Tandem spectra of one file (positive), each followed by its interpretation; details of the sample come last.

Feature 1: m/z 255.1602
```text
[94.0297, 37],
[95.0865, 39],
[109.1020, 169] "C8H13+",
[135.0814, 32],
[137.0969, 52] "C9H13O+",
[139.0759, 103] "C8H11O2+",
[149.1331, 123] "C11H17+",
[151.1489, 108] "C11H19+",
[167.1436, 89] "C11H19O+ (C3H4O3 lost)",
[191.1438, 42] "C13H19O+ (CH2O2 + H2O lost)",
[193.1601, 36],
[195.1389, 999] "C12H19O2+ (C2H4O2 lost)",
[255.1604, 95] "C14H23O4+ (precursor)"
```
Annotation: Ion C14H23O4+, likely [M+H]+ of C14H22O4; structure open. Retention 5.9 min.

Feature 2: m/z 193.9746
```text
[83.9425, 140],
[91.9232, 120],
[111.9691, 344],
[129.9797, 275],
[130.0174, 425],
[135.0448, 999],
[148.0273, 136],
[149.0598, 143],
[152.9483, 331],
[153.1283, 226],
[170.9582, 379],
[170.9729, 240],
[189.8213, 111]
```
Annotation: No annotation. Retention 6.2 min.

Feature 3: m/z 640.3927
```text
[83.0501, 209] "C5H7O+",
[83.0866, 95] "C6H11+",
[85.0294, 999] "C4H5O2+",
[97.0657, 105] "C6H9O+",
[97.1021, 292] "C7H13+",
[107.0863, 82] "C8H11+",
[111.0449, 362] "C6H7O2+",
[125.0969, 756] "C8H13O+",
[129.0554, 488] "C6H9O3+",
[135.1176, 330] "C10H15+",
[143.1073, 870] "C8H15O2+",
[147.0660, 84] "C6H11O4+",
[153.0554, 179] "C8H9O3+",
[153.1282, 910] "C10H17O+",
[161.1180, 177] "C8H17O3+",
[171.1388, 906] "C10H19O2+",
[189.1495, 162] "C10H21O3+",
[239.0927, 159] "C12H15O5+",
[275.1132, 84] "C12H19O7+",
[293.1253, 140] "C12H21O8+",
[313.2386, 150] "C18H33O4+",
[331.2486, 141]
```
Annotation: Ion C30H58NO13+, likely [M+NH4]+ of C30H54O13; structure open. Retention 6.9 min.
Candidates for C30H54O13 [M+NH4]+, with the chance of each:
  10% CCCCCCCC(CC(=O)OC(CCCCC)CC(=O)O)OC1OC(C)C(O)C(O)C1OC1OC(C)C(O)C(O)C1O
  6% CCCCCCCC(CC(=O)O)OC(=O)CC(CCCCC)OC1OC(C)C(O)C(O)C1OC1OC(C)C(O)C(O)C1O
  84% none of these

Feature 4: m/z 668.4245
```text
[81.0708, 38],
[83.0500, 132] "C5H7O+",
[85.0293, 545] "C4H5O2+",
[93.0708, 43] "C7H9+",
[95.0864, 52] "C7H11+",
[97.0656, 84] "C6H9O+",
[107.0864, 58] "C8H11+",
[111.0448, 202] "C6H7O2+",
[129.0553, 286] "C6H9O3+",
[135.1174, 371] "C10H15+",
[147.0657, 64] "C6H11O4+",
[153.0553, 110] "C8H9O3+",
[153.1280, 988] "C10H17O+",
[171.0659, 55] "C8H11O4+",
[171.1386, 999] "C10H19O2+",
[189.1492, 174] "C10H21O3+",
[239.0923, 94] "C12H15O5+",
[257.1029, 41] "C12H17O6+",
[275.1134, 62] "C12H19O7+",
[293.1240, 65] "C12H21O8+",
[341.2699, 60] "C20H37O4+",
[359.2800, 53]
```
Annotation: Ion C32H62NO13+, likely [M+NH4]+ of C32H58O13; structure open. Retention 7.2 min.
Candidates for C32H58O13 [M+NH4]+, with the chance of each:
  33% Rha-Rha-C10-C10, CCCCCCCC(CC(=O)O)OC(=O)CC(CCCCCCC)OC1OC(C)C(O)C(O)C1OC1OC(C)C(O)C(O)C1O
  6% CCCCCCCC(CC(=O)O)OC(=O)CC(CCCCCCC)OC1OC(C)C(O)C(OC2OC(C)C(O)C(O)C2O)C1O
  61% none of these

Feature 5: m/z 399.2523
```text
[83.0865, 208] "C6H11+",
[98.9851, 153] "H4O4P+",
[101.0970, 307] "C6H13O+",
[125.0006, 33] "C2H6O4P+",
[143.0111, 163] "C2H8O5P+",
[199.0739, 999] "C6H16O5P+",
[299.1631, 406] "C12H28O6P+",
[399.2513, 64] "C18H40O7P+ (precursor)"
```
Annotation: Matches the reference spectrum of Tri(butoxyethyl)phosphate. Formula C18H39O7P, ion [M+H]+, structure CCCCOCCOP(=O)(OCCOCCCC)OCCOCCCC. Compound class: Organic phosphoric acids and derivatives. Retention 7.4 min.

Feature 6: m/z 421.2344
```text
[80.9490, 36],
[90.9773, 38],
[91.9223, 17],
[141.0898, 22] "C6H14NaO2+",
[146.9824, 354] "C2H5NaO4P+",
[158.9653, 16],
[203.0451, 77] "C6H13NaO4P+",
[216.9239, 27],
[221.0561, 116] "C6H15NaO5P+",
[226.9523, 11],
[321.1452, 298] "C12H27NaO6P+",
[421.2343, 999] "C18H39NaO7P+ (precursor)"
```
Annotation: Ion C18H39NaO7P+, likely [M+Na]+ of C18H39O7P; structure open. Likely class: Organic phosphoric acids and derivatives. Retention 7.4 min.
Candidates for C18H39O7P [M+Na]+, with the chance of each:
  17% Tri(butoxyethyl)phosphate, CCCCOCCOP(=O)(OCCOCCCC)OCCOCCCC
  83% none of these

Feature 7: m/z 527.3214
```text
[169.0478, 34] "C6H10NaO4+",
[187.0584, 30] "C6H12NaO5+",
[211.1314, 284] "C10H20NaO3+",
[357.1898, 225] "C16H30NaO7+",
[381.2628, 287] "C20H38NaO5+",
[527.3215, 999] "C26H48NaO9+ (precursor)"
```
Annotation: Rha-C10-C10, CCCCCCCC(CC(=O)O)OC(=O)CC(CCCCCCC)OC1OC(C)C(O)C(O)C1O or a close isomer (C26H48O9, [M+Na]+). Likely class: Fatty Acyls. Retention 7.5 min.
Candidates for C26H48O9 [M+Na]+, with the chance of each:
  40% Rha-C10-C10, CCCCCCCC(CC(=O)O)OC(=O)CC(CCCCCCC)OC1OC(C)C(O)C(O)C1O
  60% none of these

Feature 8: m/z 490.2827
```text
[81.0708, 156] "C6H9+",
[95.0863, 132] "C7H11+",
[119.0860, 67] "C9H11+",
[135.1175, 66] "C10H15+",
[189.1644, 98] "C14H21+",
[191.1802, 138] "C14H23+",
[215.1807, 66] "C16H23+",
[216.0664, 695] "C12H10NO3+",
[230.0824, 96] "C13H12NO3+",
[242.0823, 213] "C14H12NO3+",
[244.0974, 109] "C14H14NO3+",
[246.0767, 99] "C13H12NO4+",
[248.0564, 304] "C12H10NO5+",
[258.0771, 999] "C14H12NO4+",
[276.0864, 109],
[282.1138, 150],
[294.0986, 70] "C14H16NO6+",
[300.1245, 72] "C17H18NO4+",
[418.2392, 930] "C27H32NO3+ (H8O4 lost)",
[436.2502, 302] "C27H34NO4+ (3 H2O lost)",
[454.2605, 744] "C27H36NO5+ (2 H2O lost)",
[472.2711, 498] "C27H38NO6+ (H2O lost)"
```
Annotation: Composition C27H40NO7+; not identified further. Retention 7.6 min.

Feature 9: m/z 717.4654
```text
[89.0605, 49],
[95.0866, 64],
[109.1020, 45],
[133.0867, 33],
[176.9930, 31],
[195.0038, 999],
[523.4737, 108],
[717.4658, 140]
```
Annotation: Not annotated. Retention 7.8 min.

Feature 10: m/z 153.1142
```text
[83.0612, 37],
[85.0769, 171] "C4H9N2+ (C3H4N2 lost)",
[95.0612, 212] "C5H7N2+ (C2H6N2 lost)",
[109.0769, 78] "C6H9N2+ (CH4N2 lost)",
[110.0721, 473] "C5H8N3+ (C2H5N lost)",
[111.0800, 336],
[111.0923, 302] "C6H11N2+ (CH2N2 lost)",
[112.0877, 999] "C5H10N3+ (C2H3N lost)",
[126.1032, 70] "C6H12N3+ (HCN lost)",
[136.0875, 331] "C7H10N3+ (NH3 lost)",
[153.1140, 953] "C7H13N4+ (precursor)"
```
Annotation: Composition C7H13N4+; not identified further. Retention 7.9 min.

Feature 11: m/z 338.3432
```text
[81.0709, 356] "C6H9+",
[83.0865, 580] "C6H11+",
[85.1021, 157] "C6H13+",
[93.0709, 140] "C7H9+",
[95.0864, 410] "C7H11+",
[97.0657, 141] "C6H9O+",
[97.1021, 638] "C7H13+",
[100.0766, 207] "C5H10NO+",
[107.0865, 128] "C8H11+",
[109.1020, 273] "C8H13+",
[111.0812, 136] "C7H11O+",
[111.1177, 289] "C8H15+",
[114.0922, 210] "C6H12NO+",
[121.1019, 264] "C9H13+",
[123.1177, 135] "C9H15+",
[125.0966, 120] "C8H13O+",
[135.1176, 302] "C10H15+",
[149.1333, 218] "C11H17+",
[163.1490, 155] "C12H19+",
[303.3059, 351] "C22H39+ (H2O + NH3 lost)",
[321.3167, 449] "C22H41O+ (NH3 lost)",
[338.3429, 999] "C22H44NO+ (precursor)"
```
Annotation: Composition C22H44NO+; not identified further. Likely class: Fatty Acyls. Retention 7.9 min.

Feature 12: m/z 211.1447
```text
[81.0455, 30] "C4H5N2+",
[83.0611, 49] "C4H7N2+",
[86.0974, 447] "C5H12N+",
[97.0768, 56] "C5H9N2+",
[98.0610, 132] "C5H8NO+",
[98.0719, 24],
[109.0768, 39] "C6H9N2+",
[110.0720, 65],
[111.0922, 38] "C6H11N2+",
[112.0879, 49],
[114.0920, 37] "C6H12NO+ (C5H7NO lost)",
[122.0721, 56],
[124.0876, 190],
[136.0876, 68],
[138.1030, 37],
[138.1281, 63] "C9H16N+ (C2H3NO2 lost)",
[140.0823, 25],
[152.0826, 29],
[155.1553, 40] "C9H19N2+ (C2O2 lost)",
[165.1141, 144],
[183.1501, 145] "C10H19N2O+ (CO lost)",
[211.1446, 999] "C11H19N2O2+ (precursor)"
```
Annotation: Composition C11H19N2O2+; not identified further. Likely class: Carboxylic acids and derivatives. Retention 7.9 min.

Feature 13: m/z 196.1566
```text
[85.0770, 439] "C4H9N2+",
[87.0928, 177] "C4H11N2+",
[97.0770, 434] "C5H9N2+ (C4H9N3 lost)",
[98.0721, 143] "C4H8N3+ (C5H10N2 lost)",
[109.0768, 207] "C6H9N2+ (C3H9N3 lost)",
[110.0722, 276] "C5H8N3+ (C4H10N2 lost)",
[111.0924, 589] "C6H11N2+ (C3H7N3 lost)",
[112.0878, 999] "C5H10N3+ (C4H8N2 lost)",
[113.1083, 375] "C6H13N2+ (C3H5N3 lost)",
[114.1034, 575] "C5H12N3+ (C4H6N2 lost)",
[124.0880, 162] "C6H10N3+ (C3H8N2 lost)",
[125.0830, 137] "C5H9N4+ (C4H9N lost)",
[126.1032, 142] "C6H12N3+ (C3H6N2 lost)",
[136.0877, 234] "C7H10N3+ (C2H8N2 lost)",
[137.0829, 187] "C6H9N4+ (C3H9N lost)",
[137.1079, 183] "C8H13N2+ (CH5N3 lost)",
[138.1031, 939] "C7H12N3+ (C2H6N2 lost)",
[150.1034, 228] "C8H12N3+ (CH6N2 lost)",
[153.1137, 609] "C7H13N4+ (C2H5N lost)",
[155.1300, 476] "C7H15N4+ (C2H3N lost)",
[179.1298, 941] "C9H15N4+ (NH3 lost)",
[196.1571, 868] "C9H18N5+ (precursor)"
```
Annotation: Composition C9H18N5+; not identified further. Retention 7.9 min.

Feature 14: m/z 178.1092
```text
[83.0612, 57] "C4H7N2+ (C4H5N3 lost)",
[84.0565, 47] "C3H6N3+ (C5H6N2 lost)",
[95.0613, 270] "C5H7N2+ (C3H5N3 lost)",
[96.0565, 200] "C4H6N3+ (C4H6N2 lost)",
[97.0770, 64] "C5H9N2+ (C3H3N3 lost)",
[109.0768, 125] "C6H9N2+ (C2H3N3 lost)",
[110.0721, 541] "C5H8N3+ (C3H4N2 lost)",
[111.0803, 61],
[111.0924, 100] "C6H11N2+ (C2HN3 lost)",
[112.0877, 100] "C5H10N3+ (C3H2N2 lost)",
[120.0565, 91] "C6H6N3+ (C2H6N2 lost)",
[134.0718, 46] "C7H8N3+ (CH4N2 lost)",
[135.0672, 113] "C6H7N4+ (C2H5N lost)",
[136.0875, 663] "C7H10N3+ (CH2N2 lost)",
[137.0827, 783] "C6H9N4+ (C2H3N lost)",
[137.1077, 45],
[138.0902, 86],
[151.0981, 103] "C7H11N4+ (HCN lost)",
[154.0984, 79],
[160.0768, 58],
[161.0826, 285] "C8H9N4+ (NH3 lost)",
[178.1093, 999] "C8H12N5+ (precursor)"
```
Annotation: Composition C8H12N5+; not identified further. Retention 7.9 min.

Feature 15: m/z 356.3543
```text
[81.0708, 221] "C6H9+",
[83.0865, 381] "C6H11+",
[93.0711, 90] "C7H9+",
[95.0865, 292] "C7H11+",
[97.0660, 105] "C6H9O+",
[97.1020, 300] "C7H13+",
[100.0768, 75] "C5H10NO+",
[107.0867, 108] "C8H11+",
[109.1020, 207] "C8H13+",
[111.0816, 107] "C7H11O+",
[111.1176, 224] "C8H15+",
[114.0926, 86] "C6H12NO+",
[121.1019, 148] "C9H13+",
[123.1178, 72] "C9H15+",
[128.1081, 87] "C7H14NO+",
[135.1176, 190] "C10H15+",
[149.1337, 108] "C11H17+",
[163.1495, 91] "C12H19+",
[303.3052, 232],
[310.3114, 215] "C20H40NO+ (C2H6O lost)",
[321.3161, 316] "C22H41O+ (H2O + NH3 lost)",
[338.3431, 999] "C22H44NO+ (H2O lost)"
```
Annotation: Composition C22H46NO2+; not identified further. Likely class: Fatty Acyls. Retention 7.9 min.

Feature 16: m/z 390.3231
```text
[81.0708, 61] "C6H9+",
[83.0865, 46] "C6H11+",
[87.0450, 31],
[93.0708, 84] "C7H9+",
[95.0864, 81] "C7H11+",
[97.0657, 111] "C6H9O+",
[107.0864, 90] "C8H11+",
[109.1020, 47] "C8H13+",
[111.0812, 38] "C7H11O+",
[111.1176, 53] "C8H15+",
[135.1175, 521] "C10H15+",
[153.1281, 999] "C10H17O+",
[171.1387, 192] "C10H19O2+",
[185.1544, 563] "C11H21O2+",
[203.1650, 53] "C11H23O3+"
```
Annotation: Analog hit: Bourgeanic acid | CCC(C)CC(C)C(O)C(C)C(=O)OC(C(C)CC(C)CC)C(C)C(=O)O | [M+NH4]+ | delta -14.0157 | -CH2. Ion C21H44NO5+, neutral C21H40O5. The link is tentative. Retention 7.9 min.

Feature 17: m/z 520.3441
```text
[89.0610, 82],
[91.0584, 259],
[119.0506, 79] "C8H7O+",
[149.0457, 154],
[163.1125, 464] "C11H15O+",
[167.0561, 457],
[168.0562, 159],
[175.1125, 343] "C12H15O+",
[213.0924, 221] "C14H13O2+",
[239.0964, 76],
[241.0881, 96] "C15H13O3+",
[269.1550, 137] "C18H21O2+",
[282.0534, 73],
[283.0305, 103],
[284.0336, 90],
[297.1497, 928] "C19H21O3+",
[299.0627, 691],
[300.0636, 838],
[344.9785, 101],
[345.9780, 187],
[353.2125, 999] "C23H29O3+",
[416.0399, 107]
```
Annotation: Ion C33H46NO4+, likely [M+NH4]+ of C33H42O4; structure open. Retention 7.9 min.

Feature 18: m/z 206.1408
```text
[83.0613, 137] "C4H7N2+",
[95.0612, 178] "C5H7N2+",
[97.0768, 223] "C5H9N2+",
[98.0721, 155] "C4H8N3+",
[109.0769, 243] "C6H9N2+ (C4H7N3 lost)",
[110.0722, 196] "C5H8N3+ (C5H8N2 lost)",
[111.0923, 130] "C6H11N2+ (C4H5N3 lost)",
[112.0878, 309] "C5H10N3+ (C5H6N2 lost)",
[122.0720, 317] "C6H8N3+ (C4H8N2 lost)",
[123.0924, 239] "C7H11N2+ (C3H5N3 lost)",
[124.0876, 301] "C6H10N3+ (C4H6N2 lost)",
[136.0876, 148] "C7H10N3+ (C3H6N2 lost)",
[137.0828, 119] "C6H9N4+ (C4H7N lost)",
[138.1031, 174] "C7H12N3+ (C3H4N2 lost)",
[148.0875, 337] "C8H10N3+ (C2H6N2 lost)",
[163.0985, 372] "C8H11N4+ (C2H5N lost)",
[164.0939, 487] "C7H10N5+ (C3H6 lost)",
[164.1181, 162],
[165.1141, 437] "C8H13N4+ (C2H3N lost)",
[189.1144, 471] "C10H13N4+ (NH3 lost)",
[191.1436, 213],
[206.1410, 999] "C10H16N5+ (precursor)"
```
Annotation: Composition C10H16N5+; not identified further. Retention 8.1 min.

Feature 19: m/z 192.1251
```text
[83.0613, 111] "C4H7N2+",
[95.0613, 76] "C5H7N2+ (C4H7N3 lost)",
[97.0768, 63] "C5H9N2+ (C4H5N3 lost)",
[98.0722, 72] "C4H8N3+ (C5H6N2 lost)",
[108.0566, 95] "C5H6N3+ (C4H8N2 lost)",
[109.0768, 260] "C6H9N2+ (C3H5N3 lost)",
[110.0721, 418] "C5H8N3+ (C4H6N2 lost)",
[111.0799, 261],
[112.0877, 260] "C5H10N3+ (C4H4N2 lost)",
[122.0721, 94] "C6H8N3+ (C3H6N2 lost)",
[124.0876, 195] "C6H10N3+ (C3H4N2 lost)",
[134.0719, 200] "C7H8N3+ (C2H6N2 lost)",
[136.0875, 76] "C7H10N3+ (C2H4N2 lost)",
[138.1032, 84] "C7H12N3+ (C2H2N2 lost)",
[149.0828, 240] "C7H9N4+ (C2H5N lost)",
[150.0903, 69] "C7H10N4+•",
[150.1032, 253] "C8H12N3+ (CH2N2 lost)",
[151.0985, 569] "C7H11N4+ (C2H3N lost)",
[152.1061, 143] "C7H12N4+•",
[165.1138, 95] "C8H13N4+ (HCN lost)",
[175.0986, 330] "C9H11N4+ (NH3 lost)",
[192.1252, 999] "C9H14N5+ (precursor)"
```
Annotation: Composition C9H14N5+; not identified further. Retention 8.1 min.

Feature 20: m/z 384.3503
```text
[81.0709, 196] "C6H9+",
[83.0865, 309] "C6H11+",
[93.0708, 79] "C7H9+",
[95.0865, 225] "C7H11+",
[97.0657, 78] "C6H9O+",
[97.1020, 296] "C7H13+",
[100.0765, 108] "C5H10NO+",
[107.0862, 94] "C8H11+",
[109.1021, 146] "C8H13+",
[111.0812, 97] "C7H11O+",
[111.1175, 140] "C8H15+",
[114.0922, 104] "C6H12NO+",
[121.1019, 125] "C9H13+",
[123.1174, 82] "C9H15+",
[125.1333, 66] "C9H17+",
[128.1078, 66] "C7H14NO+",
[135.1175, 210] "C10H15+",
[139.1121, 69] "C9H15O+",
[149.1331, 135] "C11H17+",
[303.3058, 234] "C22H39+ (CH7NO3 lost)",
[321.3168, 264] "C22H41O+ (CH5NO2 lost)",
[338.3430, 999] "C22H44NO+ (CH2O2 lost)"
```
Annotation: Ion C23H46NO3+, likely [M+H]+ of C23H45NO3; structure open. Retention 8.1 min.
Candidates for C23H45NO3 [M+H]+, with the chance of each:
  14% 23-amino-23-oxotricosanoic acid, NC(=O)CCCCCCCCCCCCCCCCCCCCCC(=O)O
  86% none of these

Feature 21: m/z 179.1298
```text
[81.0457, 62] "C4H5N2+ (C5H10N2 lost)",
[83.0613, 90] "C4H7N2+ (C5H8N2 lost)",
[95.0612, 377] "C5H7N2+ (C4H8N2 lost)",
[96.0565, 62] "C4H6N3+ (C5H9N lost)",
[97.0769, 205] "C5H9N2+ (C4H6N2 lost)",
[109.0769, 99] "C6H9N2+ (C3H6N2 lost)",
[110.0721, 115] "C5H8N3+ (C4H7N lost)",
[111.0924, 136] "C6H11N2+ (C3H4N2 lost)",
[112.0879, 65] "C5H10N3+ (C4H5N lost)",
[120.0564, 77] "C6H6N3+ (C3H9N lost)",
[121.0767, 129] "C7H9N2+ (C2H6N2 lost)",
[122.0719, 71] "C6H8N3+ (C3H7N lost)",
[124.0877, 75] "C6H10N3+ (C3H5N lost)",
[136.0875, 256] "C7H10N3+ (C2H5N lost)",
[137.0827, 999] "C6H9N4+ (C3H6 lost)",
[137.1064, 82],
[138.0672, 78],
[138.1031, 371] "C7H12N3+ (C2H3N lost)",
[139.1110, 81],
[152.1189, 85] "C8H14N3+ (HCN lost)",
[162.1031, 290] "C9H12N3+ (NH3 lost)",
[179.1298, 880] "C9H15N4+ (precursor)"
```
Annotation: Composition C9H15N4+; not identified further. Retention 8.1 min.

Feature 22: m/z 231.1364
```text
[81.0457, 111] "C4H5N2+",
[95.0614, 129] "C5H7N2+",
[108.0565, 129] "C5H6N3+",
[110.0720, 207] "C5H8N3+",
[112.0877, 146] "C5H10N3+",
[122.0720, 246] "C6H8N3+",
[136.0875, 134] "C7H10N3+ (C4H5N3 lost)",
[137.0829, 124] "C6H9N4+ (C5H6N2 lost)",
[147.0672, 133] "C7H7N4+ (C4H8N2 lost)",
[148.0876, 301] "C8H10N3+ (C3H5N3 lost)",
[149.0828, 463] "C7H9N4+ (C4H6N2 lost)",
[151.0984, 179] "C7H11N4+ (C4H4N2 lost)",
[163.0983, 237] "C8H11N4+ (C3H4N2 lost)",
[173.0820, 164],
[188.0938, 156] "C9H10N5+ (C2H5N lost)",
[189.1146, 270] "C10H13N4+ (CH2N2 lost)",
[190.1094, 467] "C9H12N5+ (C2H3N lost)",
[191.1175, 223] "C9H13N5+•",
[203.1194, 212],
[204.1247, 111] "C10H14N5+ (HCN lost)",
[214.1095, 220] "C11H12N5+ (NH3 lost)",
[231.1370, 999] "C11H15N6+ (precursor)"
```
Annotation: Composition C11H15N6+; not identified further. Another ion of the same compound would help confirm this. Retention 8.2 min.

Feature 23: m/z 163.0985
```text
[81.0457, 243] "C4H5N2+ (C4H6N2 lost)",
[82.0535, 169],
[83.0613, 29],
[95.0612, 147] "C5H7N2+ (C3H4N2 lost)",
[97.0769, 115] "C5H9N2+ (C3H2N2 lost)",
[105.0455, 28],
[110.0721, 42] "C5H8N3+ (C3H3N lost)",
[120.0564, 48] "C6H6N3+ (C2H5N lost)",
[121.0767, 74] "C7H9N2+ (CH2N2 lost)",
[122.0720, 743] "C6H8N3+ (C2H3N lost)",
[123.0798, 215] "C6H9N3+•",
[136.0875, 354] "C7H10N3+ (HCN lost)",
[140.0824, 68],
[146.0718, 65] "C8H8N3+ (NH3 lost)",
[163.0984, 999] "C8H11N4+ (precursor)"
```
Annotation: Composition C8H11N4+; not identified further. May be an in-source fragment of scan 22. Retention 8.2 min.

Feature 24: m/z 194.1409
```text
[83.0614, 196] "C4H7N2+",
[85.0770, 139] "C4H9N2+",
[95.0613, 177] "C5H7N2+ (C4H9N3 lost)",
[97.0770, 100] "C5H9N2+ (C4H7N3 lost)",
[98.0721, 96] "C4H8N3+ (C5H8N2 lost)",
[109.0769, 173] "C6H9N2+ (C3H7N3 lost)",
[110.0721, 353] "C5H8N3+ (C4H8N2 lost)",
[111.0925, 437] "C6H11N2+ (C3H5N3 lost)",
[112.0878, 563] "C5H10N3+ (C4H6N2 lost)",
[114.1035, 97] "C5H12N3+ (C4H4N2 lost)",
[124.0879, 90] "C6H10N3+ (C3H6N2 lost)",
[125.0828, 91] "C5H9N4+ (C4H7N lost)",
[126.1034, 104] "C6H12N3+ (C3H4N2 lost)",
[136.0876, 745] "C7H10N3+ (C2H6N2 lost)",
[137.0826, 91] "C6H9N4+ (C3H7N lost)",
[150.1035, 120] "C8H12N3+ (CH4N2 lost)",
[151.0983, 355] "C7H11N4+ (C2H5N lost)",
[152.1186, 167] "C8H14N3+ (CH2N2 lost)",
[153.1141, 557] "C7H13N4+ (C2H3N lost)",
[167.1298, 94] "C8H15N4+ (HCN lost)",
[177.1140, 552],
[194.1409, 999] "C9H16N5+ (precursor)"
```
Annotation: Composition C9H16N5+; not identified further. Retention 8.2 min.

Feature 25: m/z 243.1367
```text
[110.0722, 59] "C5H8N3+",
[114.9569, 78],
[120.0566, 88] "C6H6N3+",
[132.9686, 68],
[134.0719, 78] "C7H8N3+",
[149.0829, 62] "C7H9N4+ (C5H6N2 lost)",
[160.0874, 64] "C9H10N3+ (C3H5N3 lost)",
[160.9651, 73],
[161.0828, 826] "C8H9N4+ (C4H6N2 lost)",
[162.0904, 59],
[163.0983, 89] "C8H11N4+ (C4H4N2 lost)",
[175.0985, 109] "C9H11N4+ (C3H4N2 lost)",
[178.9606, 171],
[179.0945, 209],
[185.0826, 69] "C10H9N4+ (C2H6N2 lost)",
[201.1143, 67] "C11H13N4+ (CH2N2 lost)",
[202.1095, 999] "C10H12N5+ (C2H3N lost)",
[203.1175, 84],
[216.1253, 74] "C11H14N5+ (HCN lost)",
[220.1203, 486],
[226.1096, 65] "C12H12N5+ (NH3 lost)",
[243.1363, 520] "C12H15N6+ (precursor)"
```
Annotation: Composition C12H15N6+; not identified further. Another ion of the same compound would help confirm this. Retention 8.3 min.

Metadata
Acquired on: Q Exactive
Study design: Crude extracts of fungal and bacterial strains isolated from citrus trees under high citrus greening (HLB) pressure were profiled by LC-MS. All strains inhibited Liberibacter crescens in vitro. The design has no replicated comparison groups.
Run details: run type: blank
Data set: Florida Citrus Strains crude extracts - 02212020
Repository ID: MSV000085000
